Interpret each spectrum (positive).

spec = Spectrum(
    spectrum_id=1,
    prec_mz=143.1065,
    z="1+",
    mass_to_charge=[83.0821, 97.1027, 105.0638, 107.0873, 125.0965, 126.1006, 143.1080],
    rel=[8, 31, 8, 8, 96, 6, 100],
    ion=["", "C7H13+ loss of CH2O2", "", "C8H11+ loss of 2 H2O", "C8H13O+ loss of H2O", "", "precursor"]
)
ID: Composition C8H15O2+; not identified further. Class: Lactones. Elutes at 3.9 min.

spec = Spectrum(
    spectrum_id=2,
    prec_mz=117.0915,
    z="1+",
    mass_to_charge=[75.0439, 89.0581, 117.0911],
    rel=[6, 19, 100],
    ion=["C3H7O2+ loss of C3H6", "C4H9O2+ loss of C2H4", "precursor"]
)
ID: C6H13O2+; most likely C6H12O2 as [M+H]+. No structure assigned. Class: Fatty Acyls. Elutes at 3.9 min.
Structure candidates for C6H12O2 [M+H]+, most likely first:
- hexanoate, CCCCCC(=O)O 0.25
- 2-Methylvaleric Acid, CCCC(C)C(=O)O 0.21
- Methyl pentanoate, CCCCC(=O)OC 0.19
- 4-Methylvaleric acid, CC(C)CCC(=O)O 0.05
- 2-ethylbutyric acid, CCC(CC)C(=O)O 0.04
- other 0.26

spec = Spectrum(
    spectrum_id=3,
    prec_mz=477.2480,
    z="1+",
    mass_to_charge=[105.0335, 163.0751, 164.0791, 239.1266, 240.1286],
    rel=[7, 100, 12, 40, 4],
    ion=["C7H5O+", "C10H11O2+", "", "C13H19O4+", ""]
)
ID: Composition C26H37O8+; not identified further. Class: Benzene and substituted derivatives. Elutes at 4.0 min.
Structure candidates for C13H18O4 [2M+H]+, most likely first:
- 1-(2-hydroxypropoxy)propan-2-yl benzoate, CC(O)COCC(C)OC(=O)c1ccccc1 0.30
- 3-(3-hydroxypropoxy)propyl benzoate, O=C(OCCCOCCCO)c1ccccc1 0.12
- 1-(1-hydroxypropan-2-yloxy)propan-2-yl benzoate, CC(CO)OCC(C)OC(=O)c1ccccc1 0.08
- 2-(2-hydroxypropoxy)propyl benzoate, CC(O)COC(C)COC(=O)c1ccccc1 0.07
- other 0.43

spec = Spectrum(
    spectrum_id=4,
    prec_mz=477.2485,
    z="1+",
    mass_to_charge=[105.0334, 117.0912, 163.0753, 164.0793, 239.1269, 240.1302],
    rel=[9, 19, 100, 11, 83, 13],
    ion=["C7H5O+", "C6H13O2+", "C10H11O2+", "", "C13H19O4+", ""]
)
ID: Composition C26H37O8+; not identified further. Class: Benzene and substituted derivatives. Elutes at 4.1 min.

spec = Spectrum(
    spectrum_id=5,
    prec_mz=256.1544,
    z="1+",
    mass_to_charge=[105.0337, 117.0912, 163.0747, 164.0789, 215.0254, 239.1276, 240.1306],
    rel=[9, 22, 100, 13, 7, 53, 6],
    ion=["C7H5O+", "C6H13O2+", "C10H11O2+ loss of C3H11NO2", "", "", "C13H19O4+ loss of NH3", ""]
)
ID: C13H22NO4+; most likely C13H18O4 as [M+NH4]+. No structure assigned. Class: Benzene and substituted derivatives. Elutes at 4.1 min.

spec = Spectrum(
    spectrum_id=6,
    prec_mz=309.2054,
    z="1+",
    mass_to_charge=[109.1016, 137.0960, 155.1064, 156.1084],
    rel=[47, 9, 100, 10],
    ion=["C8H13+", "C9H13O+", "C9H15O2+", ""]
)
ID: Composition C18H29O4+; not identified further. Elutes at 4.3 min.

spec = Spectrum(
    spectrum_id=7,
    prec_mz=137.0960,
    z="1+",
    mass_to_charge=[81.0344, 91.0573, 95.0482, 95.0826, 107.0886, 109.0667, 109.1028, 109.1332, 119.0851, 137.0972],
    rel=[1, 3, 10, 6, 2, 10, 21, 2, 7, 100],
    ion=["C5H5O+ loss of C4H8", "", "C6H7O+ loss of C3H6", "", "", "", "C8H13+ loss of CO", "", "C9H11+ loss of H2O", "precursor"]
)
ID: Composition C9H13O+; not identified further. Elutes at 4.3 min.

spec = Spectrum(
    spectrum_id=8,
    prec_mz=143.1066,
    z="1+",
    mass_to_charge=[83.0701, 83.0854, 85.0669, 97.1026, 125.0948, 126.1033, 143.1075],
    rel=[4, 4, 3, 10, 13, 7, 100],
    ion=["", "C6H11+ loss of C2H4O2", "", "C7H13+ loss of CH2O2", "C8H13O+ loss of H2O", "", "precursor"]
)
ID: C8H15O2+; most likely C8H14O2 as [M+H]+. No structure assigned. Class: Lactones. Elutes at 4.5 min.
Structure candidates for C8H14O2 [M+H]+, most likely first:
- CCCC1CCCC(=O)O1 0.20
- gamma-Octanolactone, CCCCC1CCC(=O)O1 0.12
- other 0.68

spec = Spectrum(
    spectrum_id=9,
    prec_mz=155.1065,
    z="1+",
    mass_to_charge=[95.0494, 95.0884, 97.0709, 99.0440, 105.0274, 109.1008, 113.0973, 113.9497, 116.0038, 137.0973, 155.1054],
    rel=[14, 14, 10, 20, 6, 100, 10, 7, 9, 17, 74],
    ion=["C6H7O+ loss of C3H8O", "", "", "C5H7O2+ loss of C4H8", "", "C8H13+ loss of CH2O2", "C7H13O+ loss of C2H2O", "", "", "C9H13O+ loss of H2O", "precursor"]
)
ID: C9H15O2+; most likely C9H14O2 as [M+H]+. No structure assigned. Elutes at 4.6 min.
Structure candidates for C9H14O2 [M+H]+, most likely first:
- 4-methyl-2-propan-2-yl-2,3-dihydropyran-6-one, CC1=CC(=O)OC(C(C)C)C1 0.38
- 2-nonen-4-olide, CCCCCC1C=CC(=O)O1 0.16
- 2-butan-2-yl-2,3-dihydropyran-6-one, CCC(C)C1CC=CC(=O)O1 0.04
- 2-butyl-3-methyl-2H-furan-5-one, CCCCC1OC(=O)C=C1C 0.03
- 2-(3-methylcyclohexen-1-yl)acetic acid, CC1C=C(CC(=O)O)CCC1 0.03
- other 0.36

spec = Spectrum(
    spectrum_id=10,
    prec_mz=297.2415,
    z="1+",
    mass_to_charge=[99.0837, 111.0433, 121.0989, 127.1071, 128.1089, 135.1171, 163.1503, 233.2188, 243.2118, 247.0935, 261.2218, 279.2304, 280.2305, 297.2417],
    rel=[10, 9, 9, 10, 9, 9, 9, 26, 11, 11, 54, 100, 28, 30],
    ion=["", "C6H7O2+", "", "", "", "C10H15+", "", "", "C18H27+ loss of 3 H2O", "", "C18H29O+ loss of 2 H2O", "C18H31O2+ loss of H2O", "", "precursor"]
)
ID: Composition C18H33O3+; not identified further. Elutes at 4.9 min.

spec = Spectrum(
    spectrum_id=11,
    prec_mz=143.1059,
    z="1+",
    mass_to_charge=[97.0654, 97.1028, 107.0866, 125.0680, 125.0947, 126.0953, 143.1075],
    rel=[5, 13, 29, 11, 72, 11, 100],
    ion=["C6H9O+ loss of C2H6O", "C7H13+ loss of CH2O2", "C8H11+ loss of 2 H2O", "", "C8H13O+ loss of H2O", "", "precursor"]
)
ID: C8H15O2+; most likely C8H14O2 as [M+H]+. No structure assigned. Class: Lactones. Elutes at 5.0 min.
Structure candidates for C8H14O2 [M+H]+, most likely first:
- CCCC1CCCC(=O)O1 0.21
- gamma-Octanolactone, CCCCC1CCC(=O)O1 0.12
- other 0.67

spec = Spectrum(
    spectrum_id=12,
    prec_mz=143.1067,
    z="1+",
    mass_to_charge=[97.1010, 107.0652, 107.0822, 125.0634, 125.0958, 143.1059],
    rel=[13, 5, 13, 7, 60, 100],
    ion=["C7H13+ loss of CH2O2", "", "", "", "C8H13O+ loss of H2O", "precursor"]
)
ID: C8H15O2+; most likely C8H14O2 as [M+H]+. No structure assigned. Elutes at 5.1 min.
Structure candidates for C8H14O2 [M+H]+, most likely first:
- gamma-Octanolactone, CCCCC1CCC(=O)O1 0.10
- CCCC1CCCC(=O)O1 0.08
- other 0.82

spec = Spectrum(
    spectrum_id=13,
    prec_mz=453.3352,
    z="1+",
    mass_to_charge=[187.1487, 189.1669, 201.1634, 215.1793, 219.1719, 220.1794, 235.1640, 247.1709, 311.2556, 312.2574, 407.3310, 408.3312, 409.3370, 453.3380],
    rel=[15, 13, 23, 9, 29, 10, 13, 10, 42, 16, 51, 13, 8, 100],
    ion=["C14H19+", "", "C15H21+", "C16H23+", "C15H23O+", "", "", "C16H23O2+", "C19H35O3+", "", "C29H43O+ loss of CH2O2", "", "", ""]
)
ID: Composition C30H45O3+; not identified further. Elutes at 5.3 min.

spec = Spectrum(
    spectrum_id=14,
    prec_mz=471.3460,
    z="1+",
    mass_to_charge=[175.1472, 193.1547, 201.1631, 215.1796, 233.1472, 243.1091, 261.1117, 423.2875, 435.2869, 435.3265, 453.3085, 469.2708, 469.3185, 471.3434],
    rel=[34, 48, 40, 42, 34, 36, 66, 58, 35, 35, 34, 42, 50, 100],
    ion=["C13H19+", "", "C15H21+", "C16H23+", "", "", "C15H17O4+", "C28H39O3+ loss of C2H8O", "", "C30H43O2+ loss of 2 H2O", "", "", "", "precursor"]
)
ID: Composition C30H47O4+; not identified further. Elutes at 5.3 min.

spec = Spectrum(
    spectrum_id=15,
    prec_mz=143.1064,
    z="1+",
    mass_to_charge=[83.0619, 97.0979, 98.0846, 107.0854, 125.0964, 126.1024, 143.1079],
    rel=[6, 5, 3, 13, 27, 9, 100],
    ion=["", "", "", "C8H11+ loss of 2 H2O", "C8H13O+ loss of H2O", "", "precursor"]
)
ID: C8H15O2+; most likely C8H14O2 as [M+H]+. No structure assigned. Elutes at 5.5 min.
Structure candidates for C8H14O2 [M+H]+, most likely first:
- gamma-Octanolactone, CCCCC1CCC(=O)O1 0.16
- octane-2,7-dione, CC(=O)CCCCC(C)=O 0.03
- 1,4-dimethyl-7-oxabicyclo[2.2.1]heptan-2-ol, CC12CCC(C)(O1)C(O)C2 0.03
- other 0.78

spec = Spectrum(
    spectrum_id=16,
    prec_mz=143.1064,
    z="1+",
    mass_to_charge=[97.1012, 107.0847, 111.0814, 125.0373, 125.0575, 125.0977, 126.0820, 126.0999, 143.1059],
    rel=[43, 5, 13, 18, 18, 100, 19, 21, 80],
    ion=["C7H13+ loss of CH2O2", "C8H11+ loss of 2 H2O", "C7H11O+ loss of CH4O", "", "", "C8H13O+ loss of H2O", "", "", "precursor"]
)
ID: C8H15O2+; most likely C8H14O2 as [M+H]+. No structure assigned. Elutes at 5.7 min.
Structure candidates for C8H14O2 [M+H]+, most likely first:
- gamma-Octanolactone, CCCCC1CCC(=O)O1 0.21
- CCCC1CCCC(=O)O1 0.14
- other 0.65

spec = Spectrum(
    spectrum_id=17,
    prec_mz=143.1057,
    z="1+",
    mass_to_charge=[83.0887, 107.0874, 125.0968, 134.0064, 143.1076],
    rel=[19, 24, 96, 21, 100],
    ion=["", "", "C8H13O+ loss of H2O", "", "precursor"]
)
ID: C8H15O2+; most likely C8H14O2 as [M+H]+. No structure assigned. Elutes at 5.8 min.
Structure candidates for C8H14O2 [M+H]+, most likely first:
- gamma-Octanolactone, CCCCC1CCC(=O)O1 0.26
- 2-hydroxy-2,5,5-trimethylcyclopentan-1-one, CC1(C)CCC(C)(O)C1=O 0.12
- 3-hydroxy-2,2,3-trimethylcyclopentan-1-one, CC1(O)CCC(=O)C1(C)C 0.04
- other 0.58

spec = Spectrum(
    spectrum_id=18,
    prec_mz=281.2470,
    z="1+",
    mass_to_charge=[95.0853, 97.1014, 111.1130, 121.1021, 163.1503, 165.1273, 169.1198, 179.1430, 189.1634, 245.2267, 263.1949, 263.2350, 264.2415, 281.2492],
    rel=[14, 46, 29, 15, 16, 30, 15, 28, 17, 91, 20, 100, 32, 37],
    ion=["C7H11+", "C7H13+", "", "C9H13+", "", "C11H17O+", "", "C12H19O+", "", "C18H29+ loss of 2 H2O", "", "C18H31O+ loss of H2O", "", "precursor"]
)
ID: Composition C18H33O2+; not identified further. Elutes at 6.0 min.

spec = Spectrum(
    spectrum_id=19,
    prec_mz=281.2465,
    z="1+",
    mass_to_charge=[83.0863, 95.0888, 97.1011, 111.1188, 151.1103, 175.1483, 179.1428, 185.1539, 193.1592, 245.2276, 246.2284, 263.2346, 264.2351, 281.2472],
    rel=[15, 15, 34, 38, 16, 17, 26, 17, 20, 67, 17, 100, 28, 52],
    ion=["C6H11+", "", "C7H13+", "", "C10H15O+", "", "C12H19O+", "C11H21O2+ loss of C7H12", "C13H21O+ loss of C5H12O", "C18H29+ loss of 2 H2O", "", "C18H31O+ loss of H2O", "", "precursor"]
)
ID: Composition C18H33O2+; not identified further. Class: Fatty Acyls. Elutes at 6.2 min.

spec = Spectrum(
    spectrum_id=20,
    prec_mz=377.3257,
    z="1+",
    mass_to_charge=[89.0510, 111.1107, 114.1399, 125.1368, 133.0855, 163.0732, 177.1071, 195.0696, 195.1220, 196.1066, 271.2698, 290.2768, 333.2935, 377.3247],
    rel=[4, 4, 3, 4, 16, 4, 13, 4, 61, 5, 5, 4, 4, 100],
    ion=["", "", "", "", "", "", "", "", "C8H19O5+", "", "", "", "", "precursor"]
)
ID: C21H45O5+; most likely C21H44O5 as [M+H]+. No structure assigned. Class: Organooxygen compounds. Elutes at 6.6 min.
Structure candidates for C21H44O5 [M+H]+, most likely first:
- 2-[2-[2-(2-tridecoxyethoxy)ethoxy]ethoxy]ethanol, CCCCCCCCCCCCCOCCOCCOCCOCCO 0.38
- 1-[2-[2-[2-(2-hexoxyethoxy)ethoxy]ethoxy]ethoxy]heptane, CCCCCCCOCCOCCOCCOCCOCCCCCC 0.05
- 1-[2-[2-[2-(2-pentoxyethoxy)ethoxy]ethoxy]ethoxy]octane, CCCCCCCCOCCOCCOCCOCCOCCCCC 0.04
- 2-[2-[2-(2-tridecan-6-yloxyethoxy)ethoxy]ethoxy]ethanol, CCCCCCCC(CCCCC)OCCOCCOCCOCCO 0.03
- 2-[2-[2-(2-tridecan-5-yloxyethoxy)ethoxy]ethoxy]ethanol, CCCCCCCCC(CCCC)OCCOCCOCCOCCO 0.03
- other 0.47

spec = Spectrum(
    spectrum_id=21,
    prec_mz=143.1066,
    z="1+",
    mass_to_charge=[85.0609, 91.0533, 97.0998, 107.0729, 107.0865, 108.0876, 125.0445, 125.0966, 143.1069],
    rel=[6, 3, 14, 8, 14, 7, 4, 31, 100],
    ion=["", "C7H7+ loss of CH8O2", "C7H13+ loss of CH2O2", "", "C8H11+ loss of 2 H2O", "", "", "C8H13O+ loss of H2O", "precursor"]
)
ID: C8H15O2+; most likely C8H14O2 as [M+H]+. No structure assigned. Elutes at 6.8 min.
Structure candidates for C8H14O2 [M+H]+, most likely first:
- gamma-Octanolactone, CCCCC1CCC(=O)O1 0.10
- CCCC1CCCC(=O)O1 0.08
- other 0.82

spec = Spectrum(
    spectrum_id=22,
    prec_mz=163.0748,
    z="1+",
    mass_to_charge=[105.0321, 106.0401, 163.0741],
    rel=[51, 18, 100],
    ion=["C7H5O+ loss of C3H6O", "", "precursor"]
)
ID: Composition C10H11O2+; not identified further. Elutes at 7.0 min.
Structure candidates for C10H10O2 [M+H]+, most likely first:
- Benzoylacetone, CC(=O)CC(=O)c1ccccc1 0.31
- Allyl benzoate, C=CCOC(=O)c1ccccc1 0.14
- other 0.55

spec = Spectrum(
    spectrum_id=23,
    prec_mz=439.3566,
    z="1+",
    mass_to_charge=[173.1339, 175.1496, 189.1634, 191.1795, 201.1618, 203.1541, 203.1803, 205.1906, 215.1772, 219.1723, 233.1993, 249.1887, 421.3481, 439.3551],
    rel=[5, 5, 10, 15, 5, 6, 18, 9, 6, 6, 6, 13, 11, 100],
    ion=["C13H17+", "C13H19+", "C14H21+", "C14H23+", "C15H21+", "", "C15H23+", "", "C16H23+", "C15H23O+", "", "", "C30H45O+ loss of H2O", "precursor"]
)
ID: Composition C30H47O2+; not identified further. Elutes at 7.1 min.

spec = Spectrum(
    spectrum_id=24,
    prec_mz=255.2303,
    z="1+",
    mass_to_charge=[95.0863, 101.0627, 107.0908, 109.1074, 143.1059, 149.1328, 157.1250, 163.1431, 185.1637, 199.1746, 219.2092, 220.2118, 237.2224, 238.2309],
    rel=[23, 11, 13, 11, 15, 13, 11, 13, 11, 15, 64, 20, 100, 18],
    ion=["C7H11+", "", "", "", "C8H15O2+", "", "", "", "", "", "C16H27+ loss of 2 H2O", "", "C16H29O+ loss of H2O", ""]
)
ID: Composition C16H31O2+; not identified further. Elutes at 7.1 min.

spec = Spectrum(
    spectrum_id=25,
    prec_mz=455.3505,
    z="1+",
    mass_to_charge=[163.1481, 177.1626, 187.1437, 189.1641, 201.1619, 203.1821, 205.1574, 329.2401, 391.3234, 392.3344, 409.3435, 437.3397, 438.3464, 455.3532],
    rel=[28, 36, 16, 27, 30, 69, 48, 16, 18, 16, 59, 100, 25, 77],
    ion=["C12H19+", "C13H21+", "", "C14H21+", "C15H21+", "", "C14H21O+", "", "C25H43O3+ loss of C5H4", "", "C29H45O+ loss of CH2O2", "C30H45O2+ loss of H2O", "", ""]
)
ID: Composition C30H47O3+; not identified further. Class: Prenol lipids. Elutes at 7.4 min.
Structure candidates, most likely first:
- Hederagenin, CC1(C)CCC2(C(=O)O)CCC3(C)C(=CCC4C5(C)CCC(O)C(C)(CO)C5CCC43C)C2C1 as [M+H-H2O]+ 0.30
- C=C(C)C1CCC2(C)C(CC=C3C4CC(C)(C)CCC4(C(=O)O)CCC32C)C1(C)CCC=O as [M+H]+ 0.06
- oleanonic acid, CC1(C)CCC2(C(=O)O)CCC3(C)C(=CCC4C5(C)CCC(=O)C(C)(C)C5CCC43C)C2C1 as [M+H]+ 0.04
- other 0.60

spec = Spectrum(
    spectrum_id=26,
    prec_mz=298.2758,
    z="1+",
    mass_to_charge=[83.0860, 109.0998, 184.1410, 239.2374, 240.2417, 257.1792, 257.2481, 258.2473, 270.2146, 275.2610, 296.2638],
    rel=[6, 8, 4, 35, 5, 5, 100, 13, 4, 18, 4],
    ion=["C6H11+", "C8H13+", "", "C16H31O+ loss of C2H5NO", "", "", "C16H33O2+ loss of C2H3N", "", "", "", ""]
)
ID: Composition C18H36NO2+; not identified further. Elutes at 7.6 min.

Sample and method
Source given for the study: environmental samples
Instrument: maXis
Study design: Soil swabs were collected near human cadavers placed outdoors at three facilities across four seasons to follow metabolite changes during decomposition. Blank swabs and solvent blanks were included.
Setting: temperate forest facility
Material: soil swab near human cadaver
Method: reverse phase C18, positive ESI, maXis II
Treatment: cadaver decomposition
Project: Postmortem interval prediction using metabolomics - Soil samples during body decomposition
